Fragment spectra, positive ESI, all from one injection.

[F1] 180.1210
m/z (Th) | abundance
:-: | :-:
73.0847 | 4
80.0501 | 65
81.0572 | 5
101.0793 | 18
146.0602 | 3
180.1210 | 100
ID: No annotation. Retention 1.3 min.

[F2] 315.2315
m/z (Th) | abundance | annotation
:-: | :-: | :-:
55.0550 | 8 | C4H7+
67.0550 | 15 | C5H7+
69.0706 | 21 | C5H9+
79.0548 | 10 | C6H7+
81.0705 | 30 | C6H9+
91.0546 | 11 | C7H7+
93.0704 | 39 | C7H9+
95.0497 | 9 | C6H7O+
107.0858 | 13 | C8H11+
109.1014 | 7 | C8H13+
123.0442 | 33 | C7H7O2+
123.1168 | 8 | C9H15+
135.1168 | 25 | C10H15+
193.1225 | 29 | C12H17O2+
231.1378 | 7 | C15H19O2+
233.1541 | 7 | C15H21O2+
259.1693 | 9 | C17H23O2+
315.2315 | 100 | C21H31O2+ (precursor)
ID: Likely formula C21H30O2 ([M+H]+, ion C21H31O2+). Retention 1.3 min.
Chance of each structure for C21H30O2 [M+H]+: delta9-Tetrahydrocannabinol, CCCCCc1cc(O)c2c(c1)OC(C)(C)C1CCC(C)=CC21 0.16; Cannabidiol, C=C(C)C1CCC(C)=CC1c1c(O)cc(CCCCC)cc1O 0.14; C=C(C)C1CC(C)C=CC1c1c(O)cc(CCCCC)cc1O 0.04; C=C(C)C1CCC=C(C)C1c1c(O)cc(CCCCC)cc1O 0.04; none of these 0.62

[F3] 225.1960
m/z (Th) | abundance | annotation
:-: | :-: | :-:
55.0550 | 7 | C4H7+
58.0658 | 5 | C3H8N+
60.0814 | 5 | C3H10N+
69.0457 | 8 | C3H5N2+
79.0548 | 6 | C6H7+
81.0454 | 8 | C4H5N2+
82.0533 | 7 | 
91.0547 | 8 | C7H7+
93.0703 | 10 | C7H9+
95.0608 | 68 | C5H7N2+
96.0691 | 10 | 
109.0763 | 12 | C6H9N2+
121.0760 | 10 | C7H9N2+
159.9689 | 6 | 
165.0550 | 7 | 
207.1854 | 100 | C13H23N2+
208.1890 | 16 | 
225.1959 | 96 | C13H25N2O+ (precursor)
ID: Likely formula C13H24N2O ([M+H]+, ion C13H25N2O+). Retention 1.3 min.
Chance of each structure for C13H24N2O [M+H]+: 1-(1H-imidazol-2-yl)decan-1-ol, CCCCCCCCCC(O)c1ncc[nH]1 0.31; none of these 0.69

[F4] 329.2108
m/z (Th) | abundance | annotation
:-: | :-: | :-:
67.0551 | 45 | C5H7+
69.0706 | 27 | C5H9+
79.0548 | 24 | C6H7+
81.0705 | 35 | C6H9+
85.0653 | 20 | C5H9O+
91.0548 | 22 | C7H7+
97.0653 | 31 | C6H9O+
98.9844 | 44 | 
107.0860 | 100 | C8H11+
109.1015 | 76 | C8H13+
123.0442 | 21 | C7H7O2+
123.1171 | 20 | C9H15+
125.0963 | 23 | C8H13O+
135.0442 | 29 | C8H7O2+
151.1117 | 52 | C10H15O+
193.1222 | 42 | C12H17O2+
205.1221 | 97 | C13H17O2+
313.2149 | 45 | 
ID: The ion is C21H29O3+. Retention 1.3 min.

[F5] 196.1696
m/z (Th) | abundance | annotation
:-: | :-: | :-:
55.0186 | 21 | C3H3O+
55.0552 | 100 | C4H7+
56.0584 | 11 | 
57.0707 | 42 | C4H9+
67.0550 | 31 | C5H7+
68.0584 | 7 | 
69.0707 | 64 | C5H9+
70.0739 | 8 | 
79.0548 | 10 | C6H7+
81.0705 | 30 | C6H9+
82.0736 | 11 | 
83.0862 | 37 | C6H11+
84.0451 | 12 | C4H6NO+
93.0705 | 11 | C7H9+
95.0859 | 23 | C7H11+
96.0890 | 11 | 
97.1019 | 10 | C7H13+
125.0027 | 7 | 
ID: The ion is C12H22NO+. Retention 1.3 min.

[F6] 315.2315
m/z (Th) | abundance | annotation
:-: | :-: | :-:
55.0550 | 7 | C4H7+
67.0551 | 19 | C5H7+
69.0707 | 18 | C5H9+
79.0549 | 13 | C6H7+
81.0705 | 33 | C6H9+
91.0547 | 13 | C7H7+
93.0704 | 40 | C7H9+
94.0738 | 7 | 
95.0496 | 15 | C6H7O+
107.0859 | 18 | C8H11+
109.1016 | 4 | C8H13+
123.0443 | 40 | C7H7O2+
135.1169 | 23 | C10H15+
181.1223 | 4 | C11H17O2+
193.1222 | 39 | C12H17O2+
233.1530 | 4 | 
259.1691 | 10 | C17H23O2+
315.2316 | 100 | C21H31O2+ (precursor)
ID: Likely formula C21H30O2 ([M+H]+, ion C21H31O2+). Retention 1.3 min.
Chance of each structure for C21H30O2 [M+H]+: delta9-Tetrahydrocannabinol, CCCCCc1cc(O)c2c(c1)OC(C)(C)C1CCC(C)=CC21 0.16; Cannabidiol, C=C(C)C1CCC(C)=CC1c1c(O)cc(CCCCC)cc1O 0.14; C=C(C)C1CC(C)C=CC1c1c(O)cc(CCCCC)cc1O 0.04; C=C(C)C1CCC=C(C)C1c1c(O)cc(CCCCC)cc1O 0.04; none of these 0.62

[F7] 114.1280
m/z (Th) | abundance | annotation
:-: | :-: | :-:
55.0186 | 2 | 
55.0552 | 18 | C4H7+
57.0343 | 1 | 
58.0659 | 4 | C3H8N+
67.0549 | 3 | 
68.0502 | 3 | 
69.0707 | 26 | C5H9+
70.0658 | 3 | C4H8N+
72.0814 | 3 | C4H10N+
79.0549 | 15 | 
86.0607 | 6 | 
86.0970 | 1 | C5H12N+
96.0813 | 11 | 
97.0653 | 4 | 
97.1015 | 3 | C7H13+
114.1280 | 100 | C7H16N+ (precursor)
ID: Likely formula C7H15N ([M+H]+, ion C7H16N+). Retention 1.3 min.
Chance of each structure for C7H15N [M+H]+: Azocane, C1CCCNCCC1 0.11; 2,6-Dimethylpiperidine, CC1CCCC(C)N1 0.05; 2-ethylpiperidine, CCC1CCCCN1 0.05; 2,4-dimethylpiperidine, CC1CCNC(C)C1 0.04; none of these 0.75

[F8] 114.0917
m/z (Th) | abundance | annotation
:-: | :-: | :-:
53.0030 | 1 | C3HO+
55.0187 | 1 | C3H3O+
55.0552 | 12 | C4H7+
58.0659 | 1 | C3H8N+
67.0549 | 1 | C5H7+
68.0502 | 1 | C4H6N+
69.0707 | 14 | C5H9+
70.0658 | 1 | C4H8N+
72.0815 | 1 | C4H10N+
72.9379 | 1 | 
79.0549 | 9 | C6H7+
80.0581 | 1 | 
86.0606 | 4 | C4H8NO+
96.0813 | 5 | C6H10N+
97.0650 | 2 | C6H9O+
97.1015 | 2 | 
114.0916 | 100 | C6H12NO+ (precursor)
ID: The ion is C6H12NO+. Retention 1.3 min.

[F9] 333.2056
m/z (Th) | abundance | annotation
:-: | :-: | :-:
67.0549 | 5 | C5H7+
71.0499 | 9 | C4H7O+
107.0858 | 16 | C8H11+
109.1015 | 5 | C8H13+
123.0441 | 6 | C7H7O2+
125.0962 | 9 | C8H13O+
150.0310 | 17 | C8H6O3+•
153.0910 | 50 | C9H13O2+
154.0942 | 5 | 
193.1221 | 5 | C12H17O2+
207.1014 | 100 | C12H15O3+
208.1048 | 14 | 
263.1635 | 16 | 
275.1638 | 61 | C17H23O3+
276.1671 | 12 | 
315.1950 | 6 | 
315.2321 | 8 | 
333.2056 | 70 | C20H29O4+ (precursor)
ID: Likely formula C20H28O4 ([M+H]+, ion C20H29O4+). Likely class: Benzopyrans. Retention 1.4 min.
Chance of each structure for C20H28O4 [M+H]+: Cannabichromanon, CCCCCc1cc(O)c2c(c1)OC(C)(C)C(CCC(C)=O)C2=O 0.53; none of these 0.47

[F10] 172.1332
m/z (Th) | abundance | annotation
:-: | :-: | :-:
55.0551 | 38 | C4H7+
58.0660 | 10 | 
59.0500 | 11 | C3H7O+
67.0550 | 100 | C5H7+
69.0706 | 9 | C5H9+
70.0658 | 7 | 
71.0499 | 9 | C4H7O+
72.0451 | 25 | 
74.0608 | 10 | 
81.0703 | 15 | C6H9+
83.0862 | 13 | C6H11+
89.0715 | 12 | 
95.0860 | 10 | C7H11+
97.0078 | 15 | 
100.1127 | 5 | 
109.1015 | 73 | C8H13+
148.0185 | 12 | 
148.9767 | 17 | 
ID: The ion is C9H18NO2+. Retention 1.4 min.

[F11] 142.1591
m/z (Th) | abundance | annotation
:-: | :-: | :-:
55.0551 | 5 | C4H7+
58.0660 | 31 | C3H8N+
84.9603 | 9 | 
88.0763 | 2 | 
120.0240 | 3 | 
142.1590 | 100 | C9H20N+ (precursor)
ID: The ion is C9H20N+. Retention 1.4 min.

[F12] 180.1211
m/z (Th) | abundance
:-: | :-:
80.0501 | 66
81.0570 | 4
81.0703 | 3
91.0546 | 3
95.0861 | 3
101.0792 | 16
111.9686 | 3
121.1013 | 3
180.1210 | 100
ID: Unknown. Retention 1.4 min.

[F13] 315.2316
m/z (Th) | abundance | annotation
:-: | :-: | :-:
55.0550 | 7 | C4H7+
67.0549 | 15 | C5H7+
69.0706 | 19 | C5H9+
79.0547 | 13 | C6H7+
81.0705 | 30 | C6H9+
91.0547 | 10 | C7H7+
93.0703 | 40 | C7H9+
95.0493 | 9 | C6H7O+
107.0858 | 15 | C8H11+
109.1014 | 10 | C8H13+
123.0442 | 35 | C7H7O2+
135.1167 | 22 | C10H15+
181.1219 | 9 | C11H17O2+
193.1224 | 31 | C12H17O2+
233.1533 | 4 | C15H21O2+
235.1691 | 4 | C15H23O2+
259.1691 | 16 | C17H23O2+
315.2314 | 100 | C21H31O2+ (precursor)
ID: Likely formula C21H30O2 ([M+H]+, ion C21H31O2+). Retention 1.5 min.
Chance of each structure for C21H30O2 [M+H]+: delta9-Tetrahydrocannabinol, CCCCCc1cc(O)c2c(c1)OC(C)(C)C1CCC(C)=CC21 0.16; Cannabidiol, C=C(C)C1CCC(C)=CC1c1c(O)cc(CCCCC)cc1O 0.14; C=C(C)C1CC(C)C=CC1c1c(O)cc(CCCCC)cc1O 0.04; C=C(C)C1CCC=C(C)C1c1c(O)cc(CCCCC)cc1O 0.04; none of these 0.62

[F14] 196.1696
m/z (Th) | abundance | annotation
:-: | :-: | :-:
55.0187 | 11 | C3H3O+
55.0551 | 100 | C4H7+
57.0707 | 24 | C4H9+
67.0550 | 23 | C5H7+
69.0707 | 64 | C5H9+
70.0739 | 7 | 
71.0863 | 9 | C5H11+
79.0546 | 19 | C6H7+
81.0704 | 23 | C6H9+
82.0737 | 11 | 
83.0862 | 26 | C6H11+
84.0448 | 7 | C4H6NO+
91.0551 | 6 | C7H7+
93.0704 | 7 | C7H9+
95.0862 | 10 | C7H11+
96.0892 | 8 | 
97.1015 | 7 | C7H13+
141.0002 | 6 | 
ID: The ion is C12H22NO+. Retention 1.5 min.

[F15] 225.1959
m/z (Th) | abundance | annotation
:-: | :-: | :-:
55.0551 | 6 | C4H7+
56.9429 | 4 | 
69.0454 | 9 | C3H5N2+
79.0547 | 4 | C6H7+
81.0453 | 6 | C4H5N2+
82.0532 | 9 | 
91.0548 | 7 | C7H7+
93.0703 | 9 | C7H9+
95.0608 | 68 | C5H7N2+
96.0690 | 11 | 
109.0763 | 9 | C6H9N2+
113.9638 | 4 | 
121.0760 | 10 | C7H9N2+
159.9688 | 6 | 
165.0543 | 7 | 
207.1855 | 98 | C13H23N2+
208.1884 | 14 | 
225.1958 | 100 | C13H25N2O+ (precursor)
ID: Likely formula C13H24N2O ([M+H]+, ion C13H25N2O+). Retention 1.5 min.
Chance of each structure for C13H24N2O [M+H]+: 1-(1H-imidazol-2-yl)decan-1-ol, CCCCCCCCCC(O)c1ncc[nH]1 0.31; none of these 0.69

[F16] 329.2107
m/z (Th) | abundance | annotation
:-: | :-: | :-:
67.0549 | 39 | C5H7+
81.0706 | 35 | C6H9+
93.0703 | 33 | C7H9+
97.0652 | 33 | C6H9O+
98.9846 | 71 | 
101.0601 | 22 | C5H9O2+
105.0702 | 30 | C8H9+
107.0859 | 100 | C8H11+
109.1014 | 70 | C8H13+
123.0443 | 26 | C7H7O2+
151.1119 | 42 | C10H15O+
193.1220 | 74 | C12H17O2+
205.1221 | 83 | C13H17O2+
207.1016 | 15 | C12H15O3+
259.1689 | 14 | C17H23O2+
271.1675 | 14 | 
313.1813 | 25 | C20H25O3+
313.2164 | 40 | 
ID: The ion is C21H29O3+. Retention 1.5 min.

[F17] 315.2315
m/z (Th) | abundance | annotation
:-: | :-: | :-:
55.0551 | 8 | C4H7+
67.0551 | 14 | C5H7+
69.0707 | 23 | C5H9+
79.0548 | 12 | C6H7+
81.0705 | 37 | C6H9+
91.0545 | 15 | C7H7+
93.0703 | 44 | C7H9+
95.0495 | 12 | C6H7O+
107.0859 | 13 | C8H11+
109.0653 | 4 | C7H9O+
109.1015 | 14 | C8H13+
123.0441 | 39 | C7H7O2+
123.1169 | 4 | C9H15+
135.1168 | 25 | C10H15+
181.1221 | 4 | C11H17O2+
193.1222 | 42 | C12H17O2+
259.1689 | 14 | C17H23O2+
315.2315 | 100 | C21H31O2+ (precursor)
ID: Likely formula C21H30O2 ([M+H]+, ion C21H31O2+). Retention 1.5 min.
Chance of each structure for C21H30O2 [M+H]+: delta9-Tetrahydrocannabinol, CCCCCc1cc(O)c2c(c1)OC(C)(C)C1CCC(C)=CC21 0.16; Cannabidiol, C=C(C)C1CCC(C)=CC1c1c(O)cc(CCCCC)cc1O 0.14; C=C(C)C1CC(C)C=CC1c1c(O)cc(CCCCC)cc1O 0.04; C=C(C)C1CCC=C(C)C1c1c(O)cc(CCCCC)cc1O 0.04; none of these 0.62

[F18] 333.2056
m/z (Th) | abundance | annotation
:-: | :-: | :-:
67.0549 | 4 | C5H7+
71.0498 | 9 | C4H7O+
107.0859 | 13 | C8H11+
109.1014 | 6 | C8H13+
125.0964 | 10 | C8H13O+
150.0310 | 17 | C8H6O3+•
153.0910 | 48 | C9H13O2+
193.1224 | 5 | C12H17O2+
207.1015 | 100 | C12H15O3+
208.1052 | 10 | 
225.1119 | 5 | C12H17O4+
257.1530 | 6 | 
263.1642 | 16 | C16H23O3+
275.1637 | 60 | C17H23O3+
276.1676 | 10 | 
315.1941 | 8 | 
315.2311 | 7 | 
333.2053 | 64 | C20H29O4+ (precursor)
ID: Likely formula C20H28O4 ([M+H]+, ion C20H29O4+). Retention 1.5 min.
Chance of each structure for C20H28O4 [M+H]+: Cannabichromanon, CCCCCc1cc(O)c2c(c1)OC(C)(C)C(CCC(C)=O)C2=O 0.53; none of these 0.47

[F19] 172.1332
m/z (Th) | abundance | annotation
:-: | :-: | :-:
55.0552 | 33 | C4H7+
58.0659 | 5 | 
59.0499 | 13 | C3H7O+
67.0550 | 100 | C5H7+
69.0707 | 5 | C5H9+
71.0500 | 5 | C4H7O+
71.9301 | 5 | 
72.0452 | 28 | 
74.0607 | 11 | 
81.0706 | 18 | C6H9+
83.0498 | 5 | C5H7O+
83.0861 | 15 | C6H11+
88.9533 | 5 | 
89.0714 | 19 | 
97.0081 | 9 | 
107.9509 | 4 | 
109.1015 | 76 | C8H13+
148.9768 | 17 | 
ID: The ion is C9H18NO2+. Retention 1.5 min.

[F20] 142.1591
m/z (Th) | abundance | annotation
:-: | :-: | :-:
55.0551 | 5 | C4H7+
58.0660 | 30 | C3H8N+
84.9603 | 6 | 
88.0760 | 1 | 
120.0238 | 2 | 
142.1590 | 100 | C9H20N+ (precursor)
ID: The ion is C9H20N+. Retention 1.6 min.

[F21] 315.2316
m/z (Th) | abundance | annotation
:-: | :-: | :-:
55.0549 | 8 | C4H7+
67.0551 | 16 | C5H7+
69.0707 | 16 | C5H9+
79.0548 | 10 | C6H7+
81.0705 | 33 | C6H9+
91.0549 | 13 | C7H7+
93.0705 | 42 | C7H9+
95.0496 | 8 | C6H7O+
107.0859 | 12 | C8H11+
109.1014 | 10 | C8H13+
123.0443 | 27 | C7H7O2+
123.1169 | 4 | C9H15+
135.1172 | 21 | C10H15+
193.1222 | 31 | C12H17O2+
233.1534 | 6 | C15H21O2+
235.1688 | 7 | C15H23O2+
259.1693 | 12 | C17H23O2+
315.2314 | 100 | C21H31O2+ (precursor)
ID: Likely formula C21H30O2 ([M+H]+, ion C21H31O2+). Retention 1.6 min.
Chance of each structure for C21H30O2 [M+H]+: delta9-Tetrahydrocannabinol, CCCCCc1cc(O)c2c(c1)OC(C)(C)C1CCC(C)=CC21 0.16; Cannabidiol, C=C(C)C1CCC(C)=CC1c1c(O)cc(CCCCC)cc1O 0.14; C=C(C)C1CC(C)C=CC1c1c(O)cc(CCCCC)cc1O 0.04; C=C(C)C1CCC=C(C)C1c1c(O)cc(CCCCC)cc1O 0.04; none of these 0.62

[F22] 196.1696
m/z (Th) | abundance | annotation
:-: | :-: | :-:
53.0029 | 7 | C3HO+
55.0187 | 11 | C3H3O+
55.0551 | 100 | C4H7+
56.0583 | 8 | 
57.0707 | 41 | C4H9+
67.0550 | 22 | C5H7+
69.0706 | 69 | C5H9+
79.0550 | 8 | C6H7+
81.0706 | 27 | C6H9+
82.0739 | 9 | 
83.0861 | 36 | C6H11+
84.0448 | 9 | C4H6NO+
86.0605 | 7 | C4H8NO+
91.0547 | 7 | C7H7+
93.0702 | 9 | C7H9+
95.0859 | 24 | C7H11+
97.1017 | 7 | C7H13+
111.1172 | 9 | C8H15+
ID: The ion is C12H22NO+. Retention 1.6 min.

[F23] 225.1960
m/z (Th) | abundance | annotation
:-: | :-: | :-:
55.0551 | 7 | C4H7+
69.0456 | 7 | C3H5N2+
79.0547 | 5 | C6H7+
81.0453 | 8 | C4H5N2+
82.0530 | 8 | 
91.0546 | 7 | C7H7+
93.0703 | 11 | C7H9+
95.0608 | 69 | C5H7N2+
96.0691 | 9 | 
109.0765 | 11 | C6H9N2+
113.9639 | 5 | 
121.0763 | 10 | C7H9N2+
150.0263 | 5 | 
159.9688 | 7 | 
165.0547 | 9 | 
207.1855 | 100 | C13H23N2+
208.1889 | 13 | 
225.1958 | 98 | C13H25N2O+ (precursor)
ID: Likely formula C13H24N2O ([M+H]+, ion C13H25N2O+). Retention 1.6 min.
Chance of each structure for C13H24N2O [M+H]+: 1-(1H-imidazol-2-yl)decan-1-ol, CCCCCCCCCC(O)c1ncc[nH]1 0.31; none of these 0.69

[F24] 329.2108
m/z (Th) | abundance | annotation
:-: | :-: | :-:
67.0551 | 37 | C5H7+
69.0706 | 30 | C5H9+
81.0706 | 31 | C6H9+
91.0546 | 25 | C7H7+
95.0860 | 28 | C7H11+
97.0650 | 35 | C6H9O+
98.9845 | 91 | 
105.0705 | 27 | C8H9+
107.0859 | 100 | C8H11+
109.1014 | 76 | C8H13+
123.0440 | 36 | C7H7O2+
123.1172 | 16 | C9H15+
125.0964 | 15 | C8H13O+
135.0441 | 15 | C8H7O2+
151.1119 | 37 | C10H15O+
193.1220 | 54 | C12H17O2+
205.1219 | 72 | C13H17O2+
313.2156 | 60 | 
ID: The ion is C21H29O3+. Retention 1.6 min.

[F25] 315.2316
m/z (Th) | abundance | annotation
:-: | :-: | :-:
55.0551 | 13 | C4H7+
67.0549 | 19 | C5H7+
69.0707 | 17 | C5H9+
79.0549 | 13 | C6H7+
81.0705 | 38 | C6H9+
91.0548 | 15 | C7H7+
93.0704 | 48 | C7H9+
95.0496 | 14 | C6H7O+
107.0858 | 17 | C8H11+
109.1017 | 11 | C8H13+
123.0443 | 37 | C7H7O2+
135.1169 | 30 | C10H15+
181.1226 | 9 | C11H17O2+
193.1224 | 41 | C12H17O2+
194.1255 | 4 | 
221.1544 | 10 | C14H21O2+
259.1683 | 16 | 
315.2315 | 100 | C21H31O2+ (precursor)
ID: Likely formula C21H30O2 ([M+H]+, ion C21H31O2+). Retention 1.6 min.
Chance of each structure for C21H30O2 [M+H]+: delta9-Tetrahydrocannabinol, CCCCCc1cc(O)c2c(c1)OC(C)(C)C1CCC(C)=CC21 0.16; Cannabidiol, C=C(C)C1CCC(C)=CC1c1c(O)cc(CCCCC)cc1O 0.14; C=C(C)C1CC(C)C=CC1c1c(O)cc(CCCCC)cc1O 0.04; C=C(C)C1CCC=C(C)C1c1c(O)cc(CCCCC)cc1O 0.04; none of these 0.62

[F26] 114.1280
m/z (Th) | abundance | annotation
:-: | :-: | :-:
55.0187 | 1 | 
55.0552 | 17 | C4H7+
58.0659 | 1 | C3H8N+
67.0550 | 1 | 
68.0501 | 3 | 
69.0343 | 2 | 
69.0707 | 20 | C5H9+
70.0659 | 1 | C4H8N+
71.0499 | 1 | 
71.0862 | 1 | C5H11+
72.0815 | 2 | C4H10N+
79.0549 | 10 | 
86.0605 | 5 | 
95.0494 | 1 | 
96.0813 | 7 | 
97.0652 | 3 | 
97.1018 | 4 | C7H13+
114.1280 | 100 | C7H16N+ (precursor)
ID: The ion is C7H16N+. Retention 1.7 min.

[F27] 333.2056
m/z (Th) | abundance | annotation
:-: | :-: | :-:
67.0548 | 6 | C5H7+
71.0498 | 7 | C4H7O+
107.0859 | 13 | C8H11+
109.1014 | 6 | C8H13+
125.0961 | 10 | C8H13O+
150.0310 | 16 | C8H6O3+•
153.0910 | 45 | C9H13O2+
193.1219 | 7 | C12H17O2+
207.1015 | 100 | C12H15O3+
208.1049 | 11 | 
257.1536 | 4 | C17H21O2+
263.1644 | 13 | C16H23O3+
275.1638 | 59 | C17H23O3+
276.1672 | 9 | 
315.1948 | 5 | 
315.2309 | 5 | 
333.2056 | 64 | C20H29O4+ (precursor)
ID: Likely formula C20H28O4 ([M+H]+, ion C20H29O4+). Retention 1.7 min.
Chance of each structure for C20H28O4 [M+H]+: Cannabichromanon, CCCCCc1cc(O)c2c(c1)OC(C)(C)C(CCC(C)=O)C2=O 0.53; none of these 0.47

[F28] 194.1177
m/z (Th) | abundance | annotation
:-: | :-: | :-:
55.0550 | 13 | C4H7+
58.0660 | 30 | C3H8N+
67.0551 | 23 | C5H7+
70.0659 | 26 | C4H8N+
79.0548 | 15 | C6H7+
81.0704 | 21 | C6H9+
84.0450 | 11 | C4H6NO+
84.0813 | 12 | C5H10N+
89.0602 | 58 | 
93.0702 | 19 | C7H9+
95.0858 | 13 | C7H11+
98.0603 | 30 | C5H8NO+
107.0495 | 33 | C7H7O+
130.0170 | 14 | 
133.0862 | 16 | 
135.0440 | 60 | C8H7O2+
138.0662 | 10 | 
194.1174 | 100 | C11H16NO2+ (precursor)
ID: The ion is C11H16NO2+. Retention 1.7 min.

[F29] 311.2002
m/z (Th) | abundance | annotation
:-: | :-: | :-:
57.0707 | 5 | C4H9+
71.0865 | 5 | C5H11+
98.0154 | 5 | 
100.1125 | 8 | 
148.0102 | 6 | 
180.0941 | 6 | C14H12+•
223.1118 | 43 | C16H15O+
241.1228 | 5 | C16H17O2+
293.1904 | 10 | C21H25O+
311.2000 | 100 | C21H27O2+ (precursor)
ID: The ion is C21H27O2+. Retention 1.7 min.

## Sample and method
Organism listed for the study: Water
Study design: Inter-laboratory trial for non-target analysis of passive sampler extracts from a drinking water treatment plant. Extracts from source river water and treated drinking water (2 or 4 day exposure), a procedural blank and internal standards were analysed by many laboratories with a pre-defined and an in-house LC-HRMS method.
Material: drinking water passive sampler extract
Method: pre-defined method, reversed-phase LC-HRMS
